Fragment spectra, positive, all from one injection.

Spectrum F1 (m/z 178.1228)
58.066 18.6 C3H8N+ (loss of C8H8O)
59.073 3.4
91.054 17.1 C7H7+ (loss of C4H9NO)
119.049 58.9 C8H7O+ (loss of C3H9N)
140.952 3.3
155.975 6.6
178.123 100.0 C11H16NO+ precursor
ID: Composition C11H16NO+; not identified further. Likely class: Benzene and substituted derivatives. Confidence 1.00. Eluted at 1.8 min.
Candidates for C11H16NO [M]+, with the chance of each: 0.18 (3-formylphenyl)methyl-trimethylazanium, C[N+](C)(C)Cc1cccc(C=O)c1; 0.18 (2-formylphenyl)methyl-trimethylazanium, C[N+](C)(C)Cc1ccccc1C=O; 0.16 trimethyl(phenacyl)azanium, C[N+](C)(C)CC(=O)c1ccccc1; 0.04 (4-formylphenyl)methyl-trimethylazanium, C[N+](C)(C)Cc1ccc(C=O)cc1; 0.44 none of these

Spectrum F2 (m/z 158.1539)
57.070 11.0 C4H9+ (loss of C5H11NO)
76.933 4.9
102.091 44.5 C5H12NO+ (loss of C4H8)
103.095 1.5
115.964 1.3
117.959 14.3
135.970 4.3
158.154 100.0 C9H20NO+ precursor
ID: Likely formula C9H19NO ([M+H]+, ion C9H20NO+). Confidence 0.91. Eluted at 2.3 min.

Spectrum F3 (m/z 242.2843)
52.978 3.0
52.981 2.4
57.070 22.1 C4H9+ (loss of C12H27N)
71.086 21.2 C5H11+ (loss of C11H25N)
127.854 3.0
132.942 3.0
216.182 3.3
226.081 12.8
242.284 100.0 C16H36N+ precursor
ID: Composition C16H36N+; not identified further. Likely class: Organonitrogen compounds. Confidence 1.00. Eluted at 2.4 min.

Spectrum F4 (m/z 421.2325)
141.088 2.5 C6H14NaO2+
146.982 54.2 C2H5NaO4P+
203.044 10.2 C6H13NaO4P+
221.055 13.7 C6H15NaO5P+
321.105 2.1
321.144 42.1 C12H27NaO6P+ (loss of C6H12O)
421.233 100.0 C18H39NaO7P+ precursor
ID: Likely formula C18H39O7P ([M+Na]+, ion C18H39NaO7P+). Likely class: Organic phosphoric acids and derivatives. Confidence 1.00. Eluted at 2.6 min.

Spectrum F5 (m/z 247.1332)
57.070 100.0 C4H9+ (loss of C11H10O3)
86.922 4.6
149.023 42.1 C8H5O3+ (loss of C7H14)
159.171 4.8
188.144 5.3
ID: Composition C15H19O3+; not identified further. Confidence 0.99. Eluted at 2.8 min.

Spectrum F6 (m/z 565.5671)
281.295 8.0 C18H37N2+
282.278 100.0 C18H36NO+
299.305 8.0 C18H39N2O+
309.327 10.8 C20H41N2+
310.310 50.1 C20H40NO+
327.335 7.7
ID: Likely formula C36H72N2O2 ([M+H]+, ion C36H73N2O2+). Likely class: Fatty Acyls. Confidence 0.99. Eluted at 3.1 min.
Candidates for C36H72N2O2 [M+H]+, with the chance of each: 0.57 N-[2-(hexadecanoylamino)ethyl]octadecanamide, CCCCCCCCCCCCCCCCCC(=O)NCCNC(=O)CCCCCCCCCCCCCCC; 0.43 none of these

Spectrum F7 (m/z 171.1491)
55.055 5.8 C4H7+ (loss of C5H12N2O)
57.935 4.7
72.045 82.7 C3H6NO+ (loss of C6H13N)
72.937 58.6
83.086 23.7 C6H11+ (loss of C3H8N2O)
88.932 10.4
89.071 100.0 C3H9N2O+ (loss of C6H10)
90.948 21.8
99.948 9.6
116.972 23.7
139.988 6.9
147.969 33.6
171.149 88.3 C9H19N2O+ precursor
ID: Likely formula C9H18N2O ([M+H]+, ion C9H19N2O+). Confidence 0.97. Eluted at 3.2 min.
Candidates for C9H18N2O [M+H]+, with the chance of each: 0.41 3-Cyclohexyl-1,1-dimethylurea, CN(C)C(=O)NC1CCCCC1; 0.59 none of these

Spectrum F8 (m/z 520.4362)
57.070 13.2 C4H9+
85.101 5.0 C6H13+
106.140 5.4
149.060 10.2 C9H9O2+
177.054 100.0 C10H9O3+
233.117 9.6 C14H17O3+
318.843 6.6
463.791 6.6
ID: Likely formula C32H54O4 ([M+NH4]+, ion C32H58NO4+). Confidence 0.98. Eluted at 3.6 min.

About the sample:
MS platform: Q Exactive
Run type: blank
Method: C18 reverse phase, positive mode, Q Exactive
Dataset: CMI - SEED - Cecum Metabolomics
